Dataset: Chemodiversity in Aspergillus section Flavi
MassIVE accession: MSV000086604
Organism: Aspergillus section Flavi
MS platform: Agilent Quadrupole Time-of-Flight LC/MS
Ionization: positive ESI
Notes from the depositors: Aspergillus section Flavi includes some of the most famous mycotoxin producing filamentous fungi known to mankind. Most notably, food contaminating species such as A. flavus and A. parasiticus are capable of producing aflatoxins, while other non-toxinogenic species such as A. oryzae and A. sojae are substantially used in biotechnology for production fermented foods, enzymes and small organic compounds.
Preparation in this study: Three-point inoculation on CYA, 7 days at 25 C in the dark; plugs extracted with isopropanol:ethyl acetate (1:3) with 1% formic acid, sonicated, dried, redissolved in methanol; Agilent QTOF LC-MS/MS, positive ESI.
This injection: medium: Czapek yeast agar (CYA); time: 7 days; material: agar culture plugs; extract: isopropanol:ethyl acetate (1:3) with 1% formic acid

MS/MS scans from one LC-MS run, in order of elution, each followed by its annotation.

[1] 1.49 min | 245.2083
40.9614 119
72.0808 999 C4H10N+ (C6H15N5O lost)
98.0608 283 C5H8NO+ (C5H17N5 lost)
114.1037 241
115.0867 852 C5H11N2O+ (C5H14N4 lost)
131.1283 129 C5H15N4+ (C5H10N2O lost)
140.0818 44
157.1084 228 C6H13N4O+ (C4H12N2 lost)
168.1497 41 C9H18N3+ (CH7N3O lost)
174.1351 51 C6H16N5O+ (C4H9N lost)
185.1753 70 C9H21N4+ (CH4N2O lost)
202.2014 125 C9H24N5+ (HNCO lost)
211.1567 300
245.2092 268 precursor
C10H25N6O+; most likely C10H24N6O as [M+H]+. No structure assigned.

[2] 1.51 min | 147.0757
41.0382 129 C3H5+ (C2H6N2O3 lost)
44.0127 39 CH2NO+ (C4H9NO2 lost)
56.0488 999 C3H6N+ (C2H5NO3 lost)
57.0329 33 C3H5O+ (C2H6N2O2 lost)
57.0514 59
62.9816 31
64.9767 74
84.0434 295 C4H6NO+ (CH5NO2 lost)
Tentative: Glutamine (C5H10N2O3, [M+H]+), NC(=O)CCC(N)C(=O)O, or a close isomer.

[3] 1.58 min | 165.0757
45.0330 78 C2H5O+ (C4H8O4 lost)
55.0530 87
57.0333 247 C3H5O+ (C3H8O4 lost)
61.0286 83 C2H5O2+ (C4H8O3 lost)
69.0333 999 C4H5O+ (C2H8O4 lost)
81.0324 82 C5H5O+ (CH8O4 lost)
83.0488 236 C5H7O+ (CH6O4 lost)
85.0285 396 C4H5O2+ (C2H8O3 lost)
99.0437 97 C5H7O2+ (CH6O3 lost)
103.0385 189 C4H7O3+ (C2H6O2 lost)
111.0449 135
117.0553 121 C5H9O3+ (CH4O2 lost)
129.0545 225 C6H9O3+ (2 H2O lost)
147.0654 176 C6H11O4+ (H2O lost)
Ion formula C6H13O5+; adduct and structure open. Likely class: Organooxygen compounds.

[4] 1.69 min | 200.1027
70.0650 898 C4H8N+ (C4H6N2O3 lost)
71.0490 64 C4H7O+ (C4H7N3O2 lost)
95.0603 91 C5H7N2+ (C3H7NO3 lost)
112.0867 801 C5H10N3+ (C3H4O3 lost)
113.0708 109 C5H9N2O+ (C3H5NO2 lost)
115.0870 70 C5H11N2O+ (C3H3NO2 lost)
116.0705 95 C5H10NO2+ (C3H4N2O lost)
141.0653 68 C6H9N2O2+ (C2H5NO lost)
154.0958 80
158.0925 999 C6H12N3O2+ (C2H2O lost)
200.1022 87 precursor
C8H14N3O3+; most likely C8H13N3O3 as [M+H]+. No structure assigned.
Candidates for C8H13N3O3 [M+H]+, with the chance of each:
  CC(=O)NC1=NCCCC(C(=O)O)N1 (in silico), p=10%
  other, p=90%

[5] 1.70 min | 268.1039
57.0334 40 C3H5O+
69.0332 37
71.0126 52
94.0401 111 C4H4N3+ (C6H10N2O4 lost)
119.0353 290 C5H3N4+ (C5H11NO4 lost)
136.0616 999 C5H6N5+ protonated adenine
137.0449 37
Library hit: Adenosine; C10H13N5O4; [M+H]+; Nc1ncnc2c1ncn2C1OC(CO)C(O)C1O.

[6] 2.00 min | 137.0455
40.0178 98 C2H2N+ (C3H3N3O lost)
46.9865 32
53.0124 40
54.9853 32
55.0288 999 C2H3N2+ (C3H2N2O lost)
56.0133 33
65.0131 422 C3HN2+ (C2H4N2O lost)
67.0288 177 C3H3N2+ (C2H2N2O lost)
77.0125 54 C4HN2+ (CH4N2O lost)
82.0397 170 C3H4N3+ (C2HNO lost)
92.0240 226 C4H2N3+ (CH3NO lost)
94.0400 54 C4H4N3+ (HNCO lost)
110.0336 50
119.0347 89 C5H3N4+ (H2O lost)
Level 2: Hypoxanthine | C5H4N4O | [M+H]+ | O=c1[nH]cnc2[nH]cnc12

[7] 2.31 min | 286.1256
86.0600 62 C4H8NO+
88.0736 75
121.9896 60
124.0210 54
143.0303 170 C4H8NaO4+ (C7H13NO2 lost)
159.9682 24
162.0881 41 C8H13NNaO+ (C3H8O5 lost)
166.0833 141 C7H13NNaO2+ (C4H8O4 lost)
180.9765 37
187.0368 88
199.1063 46
243.0641 28
268.1164 65 C11H19NNaO5+ (H2O lost)
286.1240 999 precursor
C11H21NNaO6+; most likely C11H21NO6 as [M+Na]+. No structure assigned. Likely class: Organooxygen compounds. This ion alone may not settle the call.

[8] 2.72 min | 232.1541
57.0329 56
60.0806 123 C3H10N+ (C8H12O4 lost)
85.0280 999 C4H5O2+ (C7H17NO2 lost)
86.0312 82
144.1012 127 C7H14NO2+ (C4H8O2 lost)
145.0140 35
173.0809 186 C8H13O4+ (C3H9N lost)
181.9301 56
232.1546 741 precursor
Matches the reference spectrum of CAR 4:0: C11H21NO4, ion [M+H]+.

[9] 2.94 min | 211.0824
42.0337 534 C2H4N+ (C6H7N3O3 lost)
44.0499 59 C2H6N+ (C6H5N3O3 lost)
56.0367 77
57.0443 999 C2H5N2+ (C6H6N2O3 lost)
58.0285 381 C2H4NO+ (C6H7N3O2 lost)
67.0288 335 C3H3N2+ (C5H8N2O3 lost)
68.0365 221
69.0448 309 C3H5N2+ (C5H6N2O3 lost)
71.0598 113 C3H7N2+ (C5H4N2O3 lost)
85.0389 79 C3H5N2O+ (C5H6N2O2 lost)
110.0350 97 C4H4N3O+ (C4H7NO2 lost)
139.0393 76
142.0597 64
153.0528 90
C8H11N4O3+; most likely C8H10N4O3 as [M+H]+. No structure assigned.
Candidates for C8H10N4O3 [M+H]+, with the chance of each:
  1,3,7-trimethyluric acid, Cn1c(=O)c2c(nc(O)n2C)n(C)c1=O, p=28%
  8-methoxy-1,3-dimethyl-7H-purine-2,6-dione, COc1nc2c([nH]1)c(=O)n(C)c(=O)n2C, p=8%
  1,3,9-trimethyluric acid, Cn1c(=O)c2[nH]c(=O)n(C)c2n(C)c1=O, p=7%
  2-methoxy-1,7-dimethyl-9H-purine-6,8-dione, COc1nc2nc(O)n(C)c2c(=O)n1C (in silico), p=3%
  other, p=54%

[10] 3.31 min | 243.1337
41.0378 39
70.0644 37
84.0442 107 C4H6NO+ (C7H13NO3 lost)
86.0959 314 C5H12N+ (C6H7NO4 lost)
129.0651 235 C5H9N2O2+ (C6H10O2 lost)
130.0066 93
169.1320 196
197.1278 999 C10H17N2O2+ (CH2O2 lost)
215.1370 38
225.1235 360 C11H17N2O3+ (H2O lost)
225.1550 47
243.1328 64 precursor
C11H19N2O4+; most likely C11H18N2O4 as [M+H]+. No structure assigned.
Candidates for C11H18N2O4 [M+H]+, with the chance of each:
  3-(5-butan-2-yl-3,6-dioxopiperazin-2-yl)propanoic acid, CCC(C)C1NC(=O)C(CCC(=O)O)NC1=O, p=7%
  PyroglutamylIsoleucine, CCC(C)C(NC(=O)C1CCC(=O)N1)C(=O)O, p=6%
  Pyroglutamylleucine, CC(C)CC(NC(=O)C1CCC(=O)N1)C(=O)O, p=5%
  other, p=82%

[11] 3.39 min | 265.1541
55.0540 999 C4H7+
57.0566 92
72.0805 917 C4H10N+ valine immonium
77.0386 47
82.9803 42
92.9914 43
93.0703 65 C7H9+ (C7H12N2O3 lost)
93.9739 40
103.0543 98 C8H7+ (C6H14N2O3 lost)
120.0802 203 C8H10N+ phenylalanine immonium
165.0009 41
175.8866 58
[M+H]+, C14H20N2O3, CC(C)C(N)C(=O)NC(Cc1ccccc1)C(=O)O, Valylphenylalanine [level 2]

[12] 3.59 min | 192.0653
55.0168 86
65.0378 47
68.9818 42
77.0380 145 C6H5+ (C4H5NO3 lost)
91.0546 87 C7H7+ (C3H3NO3 lost)
118.0640 39 C8H8N+ (C2H2O3 lost)
120.0441 200
128.0479 43
132.0437 134 C8H6NO+ (C2H4O2 lost)
146.0601 999 C9H8NO+ (CH2O2 lost)
148.0400 63
174.0540 272 C10H8NO2+ (H2O lost)
Formula C10H9NO3, ion [M+H]+. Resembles (2-oxo-2,3-dihydro-1H-indol-3-yl)acetic acid (O=C(O)CC1C(=O)Nc2ccccc21) but not peak for peak; possibly an isomer. Alternative with the same formula: O=C(O)Cc1c(O)[nH]c2ccccc12.

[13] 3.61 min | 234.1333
41.0381 999 C3H5+ (C7H15NO5 lost)
42.0339 105 C2H4N+ (C8H16O5 lost)
44.0491 902 C2H6N+ (C8H14O5 lost)
57.0333 743 C3H5O+ (C7H15NO4 lost)
57.0570 172
69.0699 759 C5H9+ (C5H11NO5 lost)
75.0421 100
82.9970 124 H3O5+ (C10H17N lost)
86.0961 975 C5H12N+ (C5H8O5 lost)
90.0330 130 C6H4N+ (C4H16O5 lost)
109.0630 100
117.0563 115 C8H7N+•
138.0277 71
143.0281 89
C10H20NO5+; most likely C10H19NO5 as [M+H]+. No structure assigned.

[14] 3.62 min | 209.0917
55.0179 101 C3H3O+ (C7H10N2O2 lost)
77.0387 35
92.0497 36
120.0445 121 C7H6NO+ (C3H7NO2 lost)
128.0482 49
132.0441 99 C8H6NO+ (C2H7NO2 lost)
146.0600 999 C9H8NO+ (CH5NO2 lost)
148.0393 123 C8H6NO2+ (C2H7NO lost)
156.0440 59 C10H6NO+ (2 H2O + NH3 lost)
174.0547 818 C10H8NO2+ (H2O + NH3 lost)
192.0657 50 C10H10NO3+ (NH3 lost)
Ion formula C10H13N2O3+; adduct and structure open.

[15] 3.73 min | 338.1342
44.0493 466 C2H6N+
130.0503 35
183.0754 59 C8H11N2O3+ (C7H9NO3 lost)
201.0871 999 C8H13N2O4+ (C7H7NO2 lost)
209.0924 394 C10H13N2O3+ (C5H7NO3 lost)
338.1346 142 precursor
C15H20N3O6+; most likely C15H19N3O6 as [M+H]+. No structure assigned.

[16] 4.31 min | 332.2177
120.0657 112 C4H10NO3+
143.1180 220 C7H15N2O+ (C8H15NO4 lost)
162.1124 999 C7H16NO3+ (C8H14N2O2 lost)
272.1592 62 C12H22N3O4+ (C3H8O lost)
314.2071 639 C15H28N3O4+ (H2O lost)
C15H30N3O5+; most likely C15H29N3O5 as [M+H]+. No structure assigned.

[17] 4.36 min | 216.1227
57.0335 121 C3H5O+ (C7H13NO3 lost)
59.0493 34
69.0697 186 C5H9+ (C5H9NO4 lost)
86.0962 999 C5H12N+ (C5H6O4 lost)
102.0548 39
112.0746 34
Ion formula C10H18NO4+; adduct and structure open.

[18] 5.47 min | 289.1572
59.0598 148 C2H7N2+
71.0858 68 C5H11+
99.0803 87 C6H11O+ (C7H14N2O2S lost)
100.0383 140 C4H6NO2+ (C9H19NOS lost)
102.0367 81 C4H8NS+ (C9H17NO3 lost)
110.9874 73
116.1083 209
128.0524 999 C6H10NS+ (C7H15NO3 lost)
146.0629 78 C6H12NOS+ (C7H13NO2 lost)
157.1344 63
174.0580 687 C7H12NO2S+ (C6H13NO lost)
207.0704 99
243.1518 151 C12H23N2OS+ (CH2O2 lost)
248.0658 129
C13H25N2O3S+; most likely C13H24N2O3S as [M+H]+. No structure assigned.
Candidates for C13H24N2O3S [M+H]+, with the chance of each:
  CCCCCC(=O)NCC1NC(C(=O)O)C(C)(C)S1 (in silico), p=12%
  other, p=88%

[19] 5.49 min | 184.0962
43.0174 114 C2H3O+ (C7H11NO2 lost)
97.0280 69 C5H5O2+ (C4H9NO lost)
97.0658 57
98.9709 30
111.0817 48
121.0650 35 C8H9O+ (CH5NO2 lost)
125.0593 280 C7H9O2+ (C2H5NO lost)
139.0752 437 C8H11O2+ (CH3NO lost)
142.0490 31 C6H8NO3+ (C3H6 lost)
142.0856 39 C7H12NO2+ (C2H2O lost)
149.0577 28
166.0872 105
167.0705 171 C9H11O3+ (NH3 lost)
184.0967 999 precursor
Ion formula C9H14NO3+; adduct and structure open.

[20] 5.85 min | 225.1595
82.0649 50 C5H8N+ (C7H13NO2 lost)
94.0707 57
95.0733 82
96.0802 168 C6H10N+ (C6H11NO2 lost)
108.0812 50 C7H10N+ (C5H11NO2 lost)
137.1063 62 C8H13N2+ (C4H8O2 lost)
151.0854 69 C8H11N2O+ (C4H10O lost)
153.0651 59 C7H9N2O2+ (C5H12 lost)
162.1243 49
164.0940 266 C9H12N2O+•
165.1012 760 C9H13N2O+ (C3H8O lost)
192.1214 49
207.1489 999 C12H19N2O+ (H2O lost)
225.1593 419 precursor
Ion formula C12H21N2O2+; adduct and structure open.

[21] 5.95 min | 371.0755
236.0468 92
254.0567 96
267.0284 152
281.0441 284 C16H9O5+ (C3H6O3 lost)
282.0516 209 C16H10O5+•
295.0241 137
297.0394 132 C16H9O6+ (C3H6O2 lost)
298.0472 88
299.0537 151 C16H11O6+ (C3H4O2 lost)
309.0388 704 C17H9O6+ (C2H6O2 lost)
310.0466 529 C17H10O6+•
327.0498 440 C17H11O7+ (C2H4O lost)
338.0423 999 C18H10O7+•
339.0495 75 C18H11O7+ (CH4O lost)
C19H15O8+; most likely C19H14O8 as [M+H]+. No structure assigned.

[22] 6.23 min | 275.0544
55.0180 388 C3H3O+
115.0531 327 C9H7+ (C5H4O6 lost)
127.0542 299 C10H7+ (C4H4O6 lost)
131.0483 362 C9H7O+ (C5H4O5 lost)
145.0647 479 C10H9O+ (C4H2O5 lost)
155.0495 245 C11H7O+ (C3H4O5 lost)
163.0382 236 C9H7O3+ (C5H4O3 lost)
171.0443 242 C11H7O2+ (C3H4O4 lost)
173.0596 999 C11H9O2+ (C3H2O4 lost)
187.0377 170 C11H7O3+ (C3H4O3 lost)
192.0417 466 C10H8O4+•
201.0550 349 C12H9O3+ (C2H2O3 lost)
229.0492 763 C13H9O4+ (CH2O2 lost)
231.0292 173 C12H7O5+ (C2H4O lost)
C14H11O6+; most likely C14H10O6 as [M+H]+. No structure assigned.
Candidates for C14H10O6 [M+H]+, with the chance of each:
  Parasperone A, O=c1cc(CO)oc2cc3cc(O)cc(O)c3c(O)c12, p=24%
  C=C1OC(=O)c2c(cc3cc(O)cc(O)c3c2O)C1O, p=4%
  other, p=72%

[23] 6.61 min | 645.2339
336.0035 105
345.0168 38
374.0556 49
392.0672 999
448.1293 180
No annotation.

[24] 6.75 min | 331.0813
55.0173 347 C3H3O+
109.0275 304 C6H5O2+
186.0669 323 C12H10O2+•
189.0531 781
201.0541 356 C12H9O3+ (C5H6O4 lost)
201.0913 320 C13H13O2+ (C4H2O5 lost)
202.0622 330 C12H10O3+•
203.0345 334 C11H7O4+ (C6H8O3 lost)
217.0854 999 C13H13O3+ (C4H2O4 lost)
229.0869 519
243.0648 331 C14H11O4+ (C3H4O3 lost)
245.0797 462 C14H13O4+ (C3H2O3 lost)
257.0431 886 C14H9O5+ (C3H6O2 lost)
285.0742 724 C16H13O5+ (CH2O2 lost)
Ion formula C17H15O7+; adduct and structure open.

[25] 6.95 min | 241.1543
53.0386 29 C4H5+ (C8H16N2O3 lost)
95.0730 31
96.0805 30 C6H10N+ (C6H11NO3 lost)
110.9758 17
122.0825 18
123.0911 17 C7H11N2+ (C5H10O3 lost)
137.0699 19 C7H9N2O+ (C5H12O2 lost)
151.0861 104 C8H11N2O+ (C4H10O2 lost)
167.1184 32 C9H15N2O+ (C3H6O2 lost)
169.0969 179 C8H13N2O2+ (C4H8O lost)
195.1472 30
206.1413 40 C12H18N2O+•
223.1416 39
241.1548 999 precursor
Ion formula C12H21N2O3+; adduct and structure open.
Candidates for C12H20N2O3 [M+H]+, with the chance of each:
  Neohydroxyaspergillic Acid, CC(C)Cc1ncc(C(O)C(C)C)n(O)c1=O, p=39%
  CCC(C)(O)c1cnc(CC(C)C)c(=O)n1O, p=10%
  other, p=51%

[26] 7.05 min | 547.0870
245.0446 92 C13H9O5+
274.0473 999 C14H10O6+•
275.0502 32
455.0719 40
459.0703 37
473.0882 77 C26H17O9+ (C2H2O3 lost)
483.0739 102
501.0837 76
511.0684 32
529.0768 121 C28H17O11+ (H2O lost)
547.0874 340 precursor
Ion formula C28H19O12+; adduct and structure open.

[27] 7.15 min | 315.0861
129.0695 284
203.0697 400 C12H11O3+ (C5H4O3 lost)
217.0477 247
217.0852 252
226.0613 520 C14H10O3+•
231.0656 335 C13H11O4+ (C4H4O2 lost)
241.0859 272 C15H13O3+ (C2H2O3 lost)
243.0645 926 C14H11O4+ (C3H4O2 lost)
245.0436 504 C13H9O5+ (C4H6O lost)
254.0551 256
259.0591 999 C14H11O5+ (C3H4O lost)
271.0612 496
287.0906 717 C16H15O5+ (CO lost)
315.0847 226 precursor
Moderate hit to Aflatoxin B2, c12cc(OC)c3c4c(c(=O)oc3c1C1CCOC1O2)C(=O)CC4; C17H14O6 as [M+H]+. The formula is firmer than the structure.

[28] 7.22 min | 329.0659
215.0699 14 C13H11O3+ (C4H2O4 lost)
233.0808 9
243.0657 128 C14H11O4+ (C3H2O3 lost)
255.0656 11 C15H11O4+ (C2H2O3 lost)
270.0516 10
283.0603 88 C16H11O5+ (CH2O2 lost)
296.0321 9
300.0626 14
301.0708 37 C16H13O6+ (CO lost)
311.0554 232 C17H11O6+ (H2O lost)
329.0660 999 precursor
C17H13O7+; most likely C17H12O7 as [M+H]+. No structure assigned. Likely class: Coumarins and derivatives.
Candidates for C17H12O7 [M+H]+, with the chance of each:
  aflatoxin G1, COc1cc2c(c3oc(=O)c4c(c13)CCOC4=O)C1C=COC1O2, p=22%
  Aflatoxin M1, COc1cc2c(c3oc(=O)c4c(c13)CCC4=O)C1(O)C=COC1O2, p=21%
  Aflatoxin Q1, COc1cc2c(c3oc(=O)c4c(c13)C(O)CC4=O)C1C=COC1O2, p=16%
  Aflatoxin B1 exo-8,9-epoxide, COc1cc2c(c3oc(=O)c4c(c13)CCC4=O)C1C(O2)OC2OC21, p=5%
  other, p=36%

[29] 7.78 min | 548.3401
111.0798 104 C7H11O+
122.0272 934 C3H8NO2S+
123.1155 66
205.1004 50 C16H13+
253.1581 45 C18H21O+
267.1747 155 C19H23O+
285.1856 266 C19H25O2+
321.2212 151 C23H29O+
335.2375 64 C24H31O+
349.2517 44 C25H33O+ (C6H17NO4S lost)
391.3007 999
392.3024 58
409.3108 412
548.3401 645 precursor
C31H50NO5S+; most likely C31H49NO5S as [M+H]+. No structure assigned. Likely class: Steroids and steroid derivatives.

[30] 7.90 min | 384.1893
86.0961 53 C5H12N+
128.1071 40 C7H14NO+
134.0965 297 C9H12N+
177.0978 54
195.1101 58 C8H16N2NaO2+ (C11H11NO2 lost)
196.0937 446 C8H15NNaO3+ (C11H12N2O lost)
212.0672 35
230.0794 41 C11H13NNaO3+ (C8H14N2O lost)
241.0950 48 C12H14N2NaO2+ (C7H13NO2 lost)
311.1718 94 C17H24N2NaO2+ (C2H3NO2 lost)
338.1834 569 C18H25N3NaO2+ (CH2O2 lost)
339.1679 459 C18H24N2NaO3+ (CH3NO lost)
356.1936 255 C18H27N3NaO3+ (CO lost)
384.1891 999 precursor
C19H27N3NaO4+; most likely C19H27N3O4 as [M+Na]+. No structure assigned.

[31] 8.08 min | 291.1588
45.0323 135
65.0389 141 C5H5+
67.0177 140 C4H3O+
121.0649 216 C8H9O+ (C9H14O3 lost)
131.0479 168 C9H7O+ (C8H16O3 lost)
132.0580 115
161.0595 422 C10H9O2+ (C7H14O2 lost)
162.0679 187 C10H10O2+•
176.0458 107 C10H8O3+•
177.0546 99 C10H9O3+ (C7H14O lost)
189.0543 999 C11H9O3+ (C6H14O lost)
190.0612 905 C11H10O3+•
191.0681 120
273.1476 129 C17H21O3+ (H2O lost)
C17H23O4+; most likely C17H22O4 as [M+H]+. No structure assigned.

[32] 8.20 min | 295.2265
53.0378 302 C4H5+
55.0538 635 C4H7+
56.9646 202
67.0539 999 C5H7+
69.0692 583 C5H9+
77.0387 195 C6H5+
79.0537 329 C6H7+
81.0693 329 C6H9+
91.0520 225
93.0683 244
95.0838 177
103.0541 182 C8H7+ (C10H24O3 lost)
121.0999 215
251.9989 210
Ion formula C18H31O3+; adduct and structure open.

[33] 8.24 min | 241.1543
79.0539 248 C6H7+ (C6H14N2O3 lost)
81.0436 187 C4H5N2+ (C8H16O3 lost)
109.0385 469 C5H5N2O+ (C7H16O2 lost)
110.0456 285
123.0922 181 C7H11N2+ (C5H10O3 lost)
124.0753 297 C7H10NO+ (C5H11NO2 lost)
137.0702 999 C7H9N2O+ (C5H12O2 lost)
151.0858 706 C8H11N2O+ (C4H10O2 lost)
152.0941 660 C8H12N2O+•
169.0964 769 C8H13N2O2+ (C4H8O lost)
181.0973 364 C9H13N2O2+ (C3H8O lost)
206.1399 236 C12H18N2O+•
223.1440 339 C12H19N2O2+ (H2O lost)
241.1552 626 precursor
C12H21N2O3+; most likely C12H20N2O3 as [M+H]+. No structure assigned.
Candidates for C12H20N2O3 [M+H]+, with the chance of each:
  Neohydroxyaspergillic Acid, CC(C)Cc1ncc(C(O)C(C)C)n(O)c1=O, p=19%
  CCC(C)(O)c1cnc(CC(C)C)c(=O)n1O, p=16%
  other, p=65%
